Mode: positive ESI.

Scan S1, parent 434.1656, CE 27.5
69.0341 17 C4H5O+
70.0658 44 C4H8N+
72.0814 26 C4H10N+
81.0339 10 C5H5O+
84.0449 15 C4H6NO+
84.0812 26 C5H10N+
85.0288 11 C4H5O2+
86.0970 18 C5H12N+
116.0707 9 C5H10NO2+
120.0444 19 C7H6NO+
122.0600 20 C7H8NO+
127.0391 9 C6H7O3+
129.1021 16
132.0441 53 C8H6NO+
134.0596 8 C8H8NO+
136.0752 9 C8H10NO+
146.0600 8 C9H8NO+
150.0547 35 C8H8NO2+
172.0756 12 C11H10NO+
218.0808 25 C12H12NO3+
254.1020 9 C12H16NO5+
272.1123 100 C12H18NO6+
Result: Ion formula probably C18H28NO11+. Confidence 0.84.

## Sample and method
Organism listed for the study: Polygonatum cyrtonema
Acquired on: Q Exactive
Title: Reference metabolome of Polygonatum cyrtonema, several tissues, redundant spectra removed
